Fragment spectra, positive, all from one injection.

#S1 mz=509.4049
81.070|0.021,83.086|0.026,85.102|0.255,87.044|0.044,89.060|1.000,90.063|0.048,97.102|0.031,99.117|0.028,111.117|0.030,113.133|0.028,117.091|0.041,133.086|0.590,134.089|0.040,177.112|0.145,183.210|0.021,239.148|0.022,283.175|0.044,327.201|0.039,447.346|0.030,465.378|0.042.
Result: Likely formula C27H56O8 ([M+H]+, ion C27H57O8+). Class: Organooxygen compounds. Retention 333 s.
Chance of each structure for C27H56O8 [M+H]+: CCCCCCCCCCCCCOCCOCCOCCOCCOCCOCCOCCO, p=13%; CC(C)CCCCCCCCCCOCCOCCOCCOCCOCCOCCOCCO, p=9%; none of these, p=78%
Assigned peaks: 85.102 C6H13+; 87.044 C4H7O2+; 117.091 C6H13O2+; 283.175 C12H27O7+; 465.378 C25H53O7+ (C2H4O lost)

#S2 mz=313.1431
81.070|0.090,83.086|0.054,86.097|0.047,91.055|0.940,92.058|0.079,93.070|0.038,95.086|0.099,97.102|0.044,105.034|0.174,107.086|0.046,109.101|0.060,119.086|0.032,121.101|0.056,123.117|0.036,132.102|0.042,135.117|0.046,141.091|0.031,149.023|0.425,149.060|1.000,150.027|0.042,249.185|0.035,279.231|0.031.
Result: The ion is C19H21O4+. Possibly formed in the source. Retention 324 s.
Assigned peaks: 81.070 C6H9+; 83.086 C6H11+; 91.055 C7H7+; 95.086 C7H11+; 97.102 C7H13+; 105.034 C7H5O+; 107.086 C8H11+; 109.101 C8H13+; 135.117 C10H15+ (C9H6O4 lost); 149.023 C8H5O3+ (C11H16O lost); 149.060 C9H9O2+ (C10H12O2 lost)

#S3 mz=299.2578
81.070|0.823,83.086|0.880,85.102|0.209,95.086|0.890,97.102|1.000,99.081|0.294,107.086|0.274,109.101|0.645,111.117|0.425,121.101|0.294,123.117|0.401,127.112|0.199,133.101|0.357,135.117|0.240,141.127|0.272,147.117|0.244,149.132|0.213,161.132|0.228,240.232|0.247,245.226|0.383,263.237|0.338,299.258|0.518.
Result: The ion is C18H35O3+. Retention 331 s.
Assigned peaks: 81.070 C6H9+; 83.086 C6H11+; 85.102 C6H13+; 95.086 C7H11+; 97.102 C7H13+; 99.081 C6H11O+; 107.086 C8H11+ (C10H24O3 lost); 109.101 C8H13+ (C10H22O3 lost); 111.117 C8H15+ (C10H20O3 lost); 123.117 C9H15+ (C9H20O3 lost); 127.112 C8H15O+ (C10H20O2 lost); 133.101 C10H13+ (C8H22O3 lost); 135.117 C10H15+ (C8H20O3 lost); 141.127 C9H17O+ (C9H18O2 lost); 147.117 C11H15+ (C7H20O3 lost); 149.132 C11H17+ (C7H18O3 lost); 161.132 C12H17+ (C6H18O3 lost); 245.226 C18H29+ (3 H2O lost); 263.237 C18H31O+ (2 H2O lost); 299.258 C18H35O3+ precursor

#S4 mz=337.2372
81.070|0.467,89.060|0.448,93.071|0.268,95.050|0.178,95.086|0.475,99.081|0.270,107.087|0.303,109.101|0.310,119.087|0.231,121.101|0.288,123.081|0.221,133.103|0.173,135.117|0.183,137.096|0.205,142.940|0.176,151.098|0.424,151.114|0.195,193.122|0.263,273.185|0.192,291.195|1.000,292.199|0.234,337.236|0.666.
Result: The ion is C20H33O4+. Retention 326 s.
Assigned peaks: 81.070 C6H9+; 95.050 C6H7O+; 95.086 C7H11+; 99.081 C6H11O+; 109.101 C8H13+; 135.117 C10H15+; 137.096 C9H13O+; 193.122 C12H17O2+ (C8H16O2 lost); 273.185 C18H25O2+ (C2H8O2 lost); 291.195 C18H27O3+ (C2H6O lost); 337.236 C20H33O4+ precursor

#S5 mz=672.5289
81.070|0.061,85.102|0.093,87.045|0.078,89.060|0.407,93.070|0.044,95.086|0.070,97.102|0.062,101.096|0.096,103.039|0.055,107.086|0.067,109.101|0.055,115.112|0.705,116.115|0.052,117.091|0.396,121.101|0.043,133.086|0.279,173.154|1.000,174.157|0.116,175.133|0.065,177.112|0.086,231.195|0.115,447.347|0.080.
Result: Likely formula C34H70O11 ([M+NH4]+, ion C34H74NO11+). Class: Organooxygen compounds. Retention 335 s.
Chance of each structure for C34H70O11 [M+NH4]+: CCCCOC(C)COC(C)COC(C)COC(C)COC(C)COC(C)COC(C)COC(C)COC(C)COC(C)CO, p=15%; CCCCOCC(C)OCC(C)OCC(C)OCC(C)OCC(C)OCC(C)OCC(C)OCC(C)OCC(C)OCC(C)O (in silico), p=12%; none of these, p=73%
Assigned peaks: 81.070 C6H9+; 85.102 C6H13+; 87.045 C4H7O2+; 89.060 C4H9O2+; 93.070 C7H9+; 95.086 C7H11+; 97.102 C7H13+; 101.096 C6H13O+; 103.039 C4H7O3+; 107.086 C8H11+; 109.101 C8H13+; 115.112 C7H15O+; 117.091 C6H13O2+; 133.086 C6H13O3+; 173.154 C10H21O2+; 175.133 C9H19O3+; 177.112 C8H17O4+; 231.195 C13H27O3+

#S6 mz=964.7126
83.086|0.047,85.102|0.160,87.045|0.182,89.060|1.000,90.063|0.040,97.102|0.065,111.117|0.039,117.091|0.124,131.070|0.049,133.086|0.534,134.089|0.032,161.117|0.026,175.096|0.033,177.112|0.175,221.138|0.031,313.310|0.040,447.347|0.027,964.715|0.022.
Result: Likely formula C48H98O17 ([M+NH4]+, ion C48H102NO17+). Retention 356 s.
Chance of each structure for C48H98O17 [M+NH4]+: CCCCCCCCCCCCCCCCOCCOCCOCCOCCOCCOCCOCCOCCOCCOCCOCCOCCOCCOCCOCCOCCO, p=30%; none of these, p=70%
Assigned peaks: 83.086 C6H11+; 85.102 C6H13+; 87.045 C4H7O2+; 89.060 C4H9O2+; 97.102 C7H13+; 117.091 C6H13O2+; 131.070 C6H11O3+; 133.086 C6H13O3+; 177.112 C8H17O4+; 964.715 C48H102NO17+ precursor

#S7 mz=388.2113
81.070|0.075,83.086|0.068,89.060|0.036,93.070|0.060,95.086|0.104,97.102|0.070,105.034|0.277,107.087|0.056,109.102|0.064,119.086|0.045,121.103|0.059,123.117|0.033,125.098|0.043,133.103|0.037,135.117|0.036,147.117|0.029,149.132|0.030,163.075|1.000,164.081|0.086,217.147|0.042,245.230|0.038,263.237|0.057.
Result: The ion is C22H30NO5+. Retention 320 s.
Assigned peaks: 81.070 C6H9+; 83.086 C6H11+; 93.070 C7H9+; 95.086 C7H11+; 97.102 C7H13+; 105.034 C7H5O+; 109.102 C8H13+; 119.086 C9H11+; 163.075 C10H11O2+

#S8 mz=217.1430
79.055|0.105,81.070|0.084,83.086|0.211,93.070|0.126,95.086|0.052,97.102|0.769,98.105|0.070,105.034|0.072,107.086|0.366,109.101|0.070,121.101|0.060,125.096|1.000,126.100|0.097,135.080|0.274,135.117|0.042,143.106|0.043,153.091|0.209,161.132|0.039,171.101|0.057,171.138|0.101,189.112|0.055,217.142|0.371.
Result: The ion is C11H21O4+. Retention 309 s.
Assigned peaks: 79.055 C6H7+ (C5H14O4 lost); 81.070 C6H9+ (C5H12O4 lost); 83.086 C6H11+ (C5H10O4 lost); 93.070 C7H9+ (C4H12O4 lost); 95.086 C7H11+ (C4H10O4 lost); 97.102 C7H13+ (C4H8O4 lost); 105.034 C7H5O+ (C4H16O3 lost); 107.086 C8H11+ (C3H10O4 lost); 109.101 C8H13+ (C3H8O4 lost); 135.117 C10H15+ (CH6O4 lost); 143.106 C8H15O2+ (C3H6O2 lost); 153.091 C9H13O2+ (C2H8O2 lost); 171.101 C9H15O3+ (C2H6O lost); 171.138 C10H19O2+ (CH2O2 lost); 189.112 C9H17O4+ (C2H4 lost); 217.142 C11H21O4+ precursor

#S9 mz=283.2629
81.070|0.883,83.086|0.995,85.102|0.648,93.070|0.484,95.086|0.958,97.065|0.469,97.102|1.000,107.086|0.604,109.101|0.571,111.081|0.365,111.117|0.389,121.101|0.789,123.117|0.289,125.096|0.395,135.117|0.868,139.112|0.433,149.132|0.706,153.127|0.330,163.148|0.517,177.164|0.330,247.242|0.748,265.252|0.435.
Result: Level 3: C18H34O2 | [M+H]+ | FA 18:1 or isomer. Belongs to fatty acid. Retention 327 s.
Assigned peaks: 95.086 C7H11+ (C11H24O2 lost); 97.065 C6H9O+ (C12H26O lost); 97.102 C7H13+ (C11H22O2 lost); 107.086 C8H11+ (C10H24O2 lost); 109.101 C8H13+ (C10H22O2 lost); 111.081 C7H11O+ (C11H24O lost); 111.117 C8H15+ (C10H20O2 lost); 123.117 C9H15+ (C9H20O2 lost); 135.117 C10H15+ (C8H20O2 lost); 139.112 C9H15O+ (C9H20O lost); 149.132 C11H17+ (C7H18O2 lost); 153.127 C10H17O+ (C8H18O lost); 247.242 C18H31+ (2 H2O lost); 265.252 C18H33O+ (H2O lost)

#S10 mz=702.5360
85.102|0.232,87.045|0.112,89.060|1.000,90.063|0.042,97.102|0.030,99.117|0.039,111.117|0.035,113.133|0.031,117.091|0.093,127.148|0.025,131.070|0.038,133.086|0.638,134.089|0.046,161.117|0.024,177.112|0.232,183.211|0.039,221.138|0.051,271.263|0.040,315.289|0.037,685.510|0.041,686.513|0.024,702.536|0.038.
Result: Likely formula C35H72O12 ([M+NH4]+, ion C35H76NO12+). Class: Organooxygen compounds. Retention 331 s.
Chance of each structure for C35H72O12 [M+NH4]+: CCCCCCCCCCCCCOCCOCCOCCOCCOCCOCCOCCOCCOCCOCCOCCO, p=30%; CC(C)CCCCCCCCCCOCCOCCOCCOCCOCCOCCOCCOCCOCCOCCOCCO, p=8%; none of these, p=62%
Assigned peaks: 85.102 C6H13+; 87.045 C4H7O2+; 89.060 C4H9O2+; 117.091 C6H13O2+; 133.086 C6H13O3+; 177.112 C8H17O4+; 221.138 C10H21O5+; 271.263 C17H35O2+; 685.510 C35H73O12+ (NH3 lost); 702.536 C35H76NO12+ precursor

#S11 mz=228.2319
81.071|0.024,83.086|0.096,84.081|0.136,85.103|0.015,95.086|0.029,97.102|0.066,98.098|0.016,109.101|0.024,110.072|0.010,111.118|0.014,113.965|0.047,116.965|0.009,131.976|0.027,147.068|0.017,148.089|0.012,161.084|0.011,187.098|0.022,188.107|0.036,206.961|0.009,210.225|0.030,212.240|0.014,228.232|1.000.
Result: Likely formula C14H29NO ([M+H]+, ion C14H30NO+). Retention 345 s.
Chance of each structure for C14H29NO [M+H]+: N-tetradecylidenehydroxylamine, CCCCCCCCCCCCCC=NO, p=19%; none of these, p=81%
Assigned peaks: 81.071 C6H9+ (C8H21NO lost); 83.086 C6H11+ (C8H19NO lost); 84.081 C5H10N+ (C9H20O lost); 95.086 C7H11+ (C7H19NO lost); 97.102 C7H13+ (C7H17NO lost); 109.101 C8H13+ (C6H17NO lost); 228.232 C14H30NO+ precursor

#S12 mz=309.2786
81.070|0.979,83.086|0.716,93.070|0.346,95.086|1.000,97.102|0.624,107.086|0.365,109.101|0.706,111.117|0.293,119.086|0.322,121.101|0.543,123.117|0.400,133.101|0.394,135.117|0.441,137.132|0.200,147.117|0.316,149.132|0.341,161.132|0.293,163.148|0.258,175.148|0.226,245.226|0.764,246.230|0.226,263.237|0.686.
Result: The ion is C20H37O2+. Class: Fatty Acyls. Retention 344 s.
Assigned peaks: 81.070 C6H9+; 83.086 C6H11+; 93.070 C7H9+; 95.086 C7H11+; 97.102 C7H13+; 107.086 C8H11+; 109.101 C8H13+; 111.117 C8H15+ (C12H22O2 lost); 119.086 C9H11+ (C11H26O2 lost); 123.117 C9H15+ (C11H22O2 lost); 133.101 C10H13+ (C10H24O2 lost); 135.117 C10H15+ (C10H22O2 lost); 137.132 C10H17+ (C10H20O2 lost); 147.117 C11H15+ (C9H22O2 lost); 149.132 C11H17+ (C9H20O2 lost); 161.132 C12H17+ (C8H20O2 lost); 163.148 C12H19+ (C8H18O2 lost); 245.226 C18H29+ (C2H8O2 lost); 263.237 C18H31O+ (C2H6O lost)

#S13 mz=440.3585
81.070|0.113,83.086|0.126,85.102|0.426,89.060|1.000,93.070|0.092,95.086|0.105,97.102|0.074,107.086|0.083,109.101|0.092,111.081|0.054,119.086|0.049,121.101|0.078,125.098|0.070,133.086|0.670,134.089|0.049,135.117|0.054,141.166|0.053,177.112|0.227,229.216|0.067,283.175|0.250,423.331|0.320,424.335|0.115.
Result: Likely formula C22H46O7 ([M+NH4]+, ion C22H50NO7+). Class: Organooxygen compounds. Retention 308 s.
Chance of each structure for C22H46O7 [M+NH4]+: CCCCCCCCCCOCCOCCOCCOCCOCCOCCO, p=45%; CC(C)CCCCCCCOCCOCCOCCOCCOCCOCCO, p=6%; none of these, p=49%
Assigned peaks: 81.070 C6H9+; 83.086 C6H11+; 85.102 C6H13+; 89.060 C4H9O2+; 93.070 C7H9+; 95.086 C7H11+; 97.102 C7H13+; 107.086 C8H11+; 109.101 C8H13+; 111.081 C7H11O+; 119.086 C9H11+; 133.086 C6H13O3+; 135.117 C10H15+; 177.112 C8H17O4+; 229.216 C14H29O2+; 283.175 C12H27O7+ (C10H23N lost); 423.331 C22H47O7+ (NH3 lost)

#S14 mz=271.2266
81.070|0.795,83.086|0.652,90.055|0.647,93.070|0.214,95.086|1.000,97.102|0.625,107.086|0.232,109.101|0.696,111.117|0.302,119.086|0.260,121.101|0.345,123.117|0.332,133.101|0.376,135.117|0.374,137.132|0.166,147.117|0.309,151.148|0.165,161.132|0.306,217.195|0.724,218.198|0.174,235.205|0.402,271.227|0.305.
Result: Likely formula C16H30O3 ([M+H]+, ion C16H31O3+). Retention 314 s.
Assigned peaks: 81.070 C6H9+ (C10H22O3 lost); 83.086 C6H11+ (C10H20O3 lost); 93.070 C7H9+ (C9H22O3 lost); 95.086 C7H11+ (C9H20O3 lost); 97.102 C7H13+ (C9H18O3 lost); 107.086 C8H11+ (C8H20O3 lost); 109.101 C8H13+ (C8H18O3 lost); 111.117 C8H15+ (C8H16O3 lost); 119.086 C9H11+ (C7H20O3 lost); 123.117 C9H15+ (C7H16O3 lost); 133.101 C10H13+ (C6H18O3 lost); 135.117 C10H15+ (C6H16O3 lost); 137.132 C10H17+ (C6H14O3 lost); 147.117 C11H15+ (C5H16O3 lost); 151.148 C11H19+ (C5H12O3 lost); 217.195 C16H25+ (3 H2O lost); 235.205 C16H27O+ (2 H2O lost); 271.227 C16H31O3+ precursor

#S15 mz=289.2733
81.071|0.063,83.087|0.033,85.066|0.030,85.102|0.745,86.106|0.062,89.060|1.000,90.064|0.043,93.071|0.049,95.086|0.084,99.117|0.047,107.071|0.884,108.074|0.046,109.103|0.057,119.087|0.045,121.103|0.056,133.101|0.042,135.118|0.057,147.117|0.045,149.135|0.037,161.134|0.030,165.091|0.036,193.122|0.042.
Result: Likely formula C17H36O3 ([M+H]+, ion C17H37O3+). Retention 338 s.
Chance of each structure for C17H36O3 [M+H]+: 2-(2-tridecoxyethoxy)ethanol, CCCCCCCCCCCCCOCCOCCO, p=10%; none of these, p=90%
Assigned peaks: 85.102 C6H13+; 95.086 C7H11+ (C10H26O3 lost); 99.117 C7H15+ (C10H22O3 lost); 107.071 C4H11O3+ (C13H26 lost)

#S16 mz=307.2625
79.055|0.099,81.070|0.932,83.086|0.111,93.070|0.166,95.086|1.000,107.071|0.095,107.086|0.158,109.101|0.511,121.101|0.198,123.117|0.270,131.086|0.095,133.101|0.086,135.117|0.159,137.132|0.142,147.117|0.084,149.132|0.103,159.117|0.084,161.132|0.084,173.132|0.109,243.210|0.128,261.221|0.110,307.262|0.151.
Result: The ion is C20H35O2+. Class: Fatty Acyls. Retention 338 s.
Assigned peaks: 79.055 C6H7+; 81.070 C6H9+; 83.086 C6H11+; 93.070 C7H9+; 95.086 C7H11+; 107.086 C8H11+; 109.101 C8H13+ (C12H22O2 lost); 123.117 C9H15+ (C11H20O2 lost); 131.086 C10H11+ (C10H24O2 lost); 133.101 C10H13+ (C10H22O2 lost); 135.117 C10H15+ (C10H20O2 lost); 137.132 C10H17+ (C10H18O2 lost); 147.117 C11H15+ (C9H20O2 lost); 149.132 C11H17+ (C9H18O2 lost); 159.117 C12H15+ (C8H20O2 lost); 161.132 C12H17+ (C8H18O2 lost); 243.210 C18H27+ (C2H8O2 lost); 261.221 C18H29O+ (C2H6O lost); 307.262 C20H35O2+ precursor

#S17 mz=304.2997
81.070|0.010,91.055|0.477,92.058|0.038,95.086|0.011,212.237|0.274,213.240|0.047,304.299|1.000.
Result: The ion is C21H38N+. Class: Benzene and substituted derivatives. Retention 313 s.
Assigned peaks: 91.055 C7H7+; 212.237 C14H30N+ (C7H8 lost); 304.299 C21H38N+ precursor

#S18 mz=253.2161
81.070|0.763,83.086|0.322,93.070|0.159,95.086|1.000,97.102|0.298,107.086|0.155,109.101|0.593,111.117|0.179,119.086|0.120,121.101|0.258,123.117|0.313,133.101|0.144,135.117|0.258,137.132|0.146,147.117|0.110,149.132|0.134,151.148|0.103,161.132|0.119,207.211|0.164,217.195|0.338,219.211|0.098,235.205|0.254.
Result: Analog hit: FA 20:2 | [M+H]+ | delta -56.0626 | -C4H8. 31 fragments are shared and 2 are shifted. So [M+H]+ of C16H28O2. Probably C4H8 fewer (shorter chain); the site is not known. Treat the relationship as a lead only. Retention 324 s.
Assigned peaks: 81.070 C6H9+ (C10H20O2 lost); 83.086 C6H11+ (C10H18O2 lost); 93.070 C7H9+ (C9H20O2 lost); 95.086 C7H11+ (C9H18O2 lost); 97.102 C7H13+ (C9H16O2 lost); 107.086 C8H11+ (C8H18O2 lost); 109.101 C8H13+ (C8H16O2 lost); 111.117 C8H15+ (C8H14O2 lost); 119.086 C9H11+ (C7H18O2 lost); 123.117 C9H15+ (C7H14O2 lost); 133.101 C10H13+ (C6H16O2 lost); 135.117 C10H15+ (C6H14O2 lost); 137.132 C10H17+ (C6H12O2 lost); 149.132 C11H17+ (C5H12O2 lost); 151.148 C11H19+ (C5H10O2 lost); 217.195 C16H25+ (2 H2O lost); 235.205 C16H27O+ (H2O lost)

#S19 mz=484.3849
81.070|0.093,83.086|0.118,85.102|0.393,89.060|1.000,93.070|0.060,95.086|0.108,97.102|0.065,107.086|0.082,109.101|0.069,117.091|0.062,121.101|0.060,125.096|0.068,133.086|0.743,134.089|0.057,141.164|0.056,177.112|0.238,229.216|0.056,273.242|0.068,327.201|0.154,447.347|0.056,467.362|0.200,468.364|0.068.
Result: Likely formula C24H50O8 ([M+NH4]+, ion C24H54NO8+). Class: Organooxygen compounds. Retention 308 s.
Chance of each structure for C24H50O8 [M+NH4]+: CCCCCCCCCCOCCOCCOCCOCCOCCOCCOCCO, p=50%; none of these, p=50%
Assigned peaks: 81.070 C6H9+; 83.086 C6H11+; 85.102 C6H13+; 89.060 C4H9O2+; 93.070 C7H9+; 95.086 C7H11+; 97.102 C7H13+; 107.086 C8H11+; 109.101 C8H13+; 117.091 C6H13O2+; 133.086 C6H13O3+; 141.164 C10H21+; 177.112 C8H17O4+; 229.216 C14H29O2+; 327.201 C14H31O8+ (C10H23N lost)

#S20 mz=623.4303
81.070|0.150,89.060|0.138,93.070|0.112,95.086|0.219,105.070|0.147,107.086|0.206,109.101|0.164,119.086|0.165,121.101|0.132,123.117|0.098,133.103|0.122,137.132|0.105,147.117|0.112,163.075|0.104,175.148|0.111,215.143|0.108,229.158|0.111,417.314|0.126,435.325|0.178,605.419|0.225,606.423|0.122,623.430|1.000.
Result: The ion is C39H59O6+. Retention 333 s.
Assigned peaks: 81.070 C6H9+; 93.070 C7H9+; 95.086 C7H11+; 105.070 C8H9+; 107.086 C8H11+; 109.101 C8H13+; 119.086 C9H11+; 123.117 C9H15+; 137.132 C10H17+; 147.117 C11H15+; 163.075 C10H11O2+; 175.148 C13H19+; 215.143 C15H19O+; 229.158 C16H21O+; 417.314 C30H41O+; 435.325 C30H43O2+ (C9H16O4 lost); 605.419 C39H57O5+ (H2O lost); 623.430 C39H59O6+ precursor

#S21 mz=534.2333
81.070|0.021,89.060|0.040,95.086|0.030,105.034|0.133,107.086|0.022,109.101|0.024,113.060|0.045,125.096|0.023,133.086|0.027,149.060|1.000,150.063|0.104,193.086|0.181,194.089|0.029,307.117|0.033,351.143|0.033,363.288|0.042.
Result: Likely formula C27H32O10 ([M+NH4]+, ion C27H36NO10+). Class: Benzene and substituted derivatives. Retention 312 s.
Chance of each structure for C27H32O10 [M+NH4]+: O=C(CCCC(=O)OCCOCCOC(=O)c1ccccc1)OCCOCCOC(=O)c1ccccc1 (in silico), p=17%; CC(CC(=O)OCCOCCOC(=O)c1ccccc1)C(=O)OCCOCCOC(=O)c1ccccc1 (in silico), p=3%; none of these, p=80%
Assigned peaks: 105.034 C7H5O+; 113.060 C6H9O2+; 149.060 C9H9O2+; 193.086 C11H13O3+

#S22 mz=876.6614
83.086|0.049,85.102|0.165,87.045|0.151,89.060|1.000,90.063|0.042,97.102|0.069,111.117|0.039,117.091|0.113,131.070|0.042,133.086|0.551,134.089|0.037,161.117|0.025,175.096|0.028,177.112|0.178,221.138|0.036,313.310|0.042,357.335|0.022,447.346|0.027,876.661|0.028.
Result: Likely formula C44H90O15 ([M+NH4]+, ion C44H94NO15+). Class: Organooxygen compounds. Retention 357 s.
Chance of each structure for C44H90O15 [M+NH4]+: CCCCCCCCCCCCCCCCOCCOCCOCCOCCOCCOCCOCCOCCOCCOCCOCCOCCOCCOCCO, p=43%; none of these, p=57%
Assigned peaks: 83.086 C6H11+; 85.102 C6H13+; 87.045 C4H7O2+; 89.060 C4H9O2+; 97.102 C7H13+; 117.091 C6H13O2+; 131.070 C6H11O3+; 133.086 C6H13O3+; 177.112 C8H17O4+; 313.310 C20H41O2+; 876.661 C44H94NO15+ precursor

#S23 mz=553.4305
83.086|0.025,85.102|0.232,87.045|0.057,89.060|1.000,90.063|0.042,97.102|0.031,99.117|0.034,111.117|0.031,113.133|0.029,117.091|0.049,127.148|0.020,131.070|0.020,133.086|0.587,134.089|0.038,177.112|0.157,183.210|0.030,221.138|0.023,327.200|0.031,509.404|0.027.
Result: Likely formula C29H60O9 ([M+H]+, ion C29H61O9+). Class: Organooxygen compounds. Retention 334 s.
Chance of each structure for C29H60O9 [M+H]+: CCCCCCCCCCCCCOCCOCCOCCOCCOCCOCCOCCOCCO, p=36%; CC(C)CCCCCCCCCCOCCOCCOCCOCCOCCOCCOCCOCCO, p=5%; none of these, p=59%
Assigned peaks: 85.102 C6H13+; 87.045 C4H7O2+; 89.060 C4H9O2+; 117.091 C6H13O2+; 133.086 C6H13O3+; 177.112 C8H17O4+

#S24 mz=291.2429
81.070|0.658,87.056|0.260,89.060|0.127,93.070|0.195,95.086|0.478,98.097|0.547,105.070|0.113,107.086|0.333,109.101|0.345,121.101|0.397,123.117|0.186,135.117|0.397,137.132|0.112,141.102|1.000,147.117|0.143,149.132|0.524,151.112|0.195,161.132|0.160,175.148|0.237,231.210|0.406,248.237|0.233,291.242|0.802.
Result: Ion formula probably C18H31N2O+. Retention 309 s.
Assigned peaks: 81.070 C6H9+; 87.056 C3H7N2O+; 93.070 C7H9+ (C11H22N2O lost); 95.086 C7H11+ (C11H20N2O lost); 98.097 C6H12N+ (C12H19NO lost); 105.070 C8H9+ (C10H22N2O lost); 107.086 C8H11+ (C10H20N2O lost); 109.101 C8H13+ (C10H18N2O lost); 123.117 C9H15+ (C9H16N2O lost); 135.117 C10H15+ (C8H16N2O lost); 137.132 C10H17+ (C8H14N2O lost); 141.102 C7H13N2O+ (C11H18 lost); 147.117 C11H15+ (C7H16N2O lost); 149.132 C11H17+ (C7H14N2O lost); 151.112 C10H15O+ (C8H16N2 lost); 161.132 C12H17+ (C6H14N2O lost); 175.148 C13H19+ (C5H12N2O lost); 231.210 C17H27+ (CH4N2O lost); 248.237 C17H30N+ (HNCO lost); 291.242 C18H31N2O+ precursor

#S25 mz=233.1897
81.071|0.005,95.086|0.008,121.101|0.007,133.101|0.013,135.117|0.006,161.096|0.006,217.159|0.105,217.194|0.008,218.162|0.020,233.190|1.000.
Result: Ion formula probably C16H25O+. Retention 320 s.
Assigned peaks: 81.071 C6H9+ (C10H16O lost); 95.086 C7H11+ (C9H14O lost); 133.101 C10H13+ (C6H12O lost); 135.117 C10H15+ (C6H10O lost); 161.096 C11H13O+ (C5H12 lost); 217.159 C15H21O+ (CH4 lost); 233.190 C16H25O+ precursor

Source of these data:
Species: Homo sapiens
MS platform: Q Exactive
Preparation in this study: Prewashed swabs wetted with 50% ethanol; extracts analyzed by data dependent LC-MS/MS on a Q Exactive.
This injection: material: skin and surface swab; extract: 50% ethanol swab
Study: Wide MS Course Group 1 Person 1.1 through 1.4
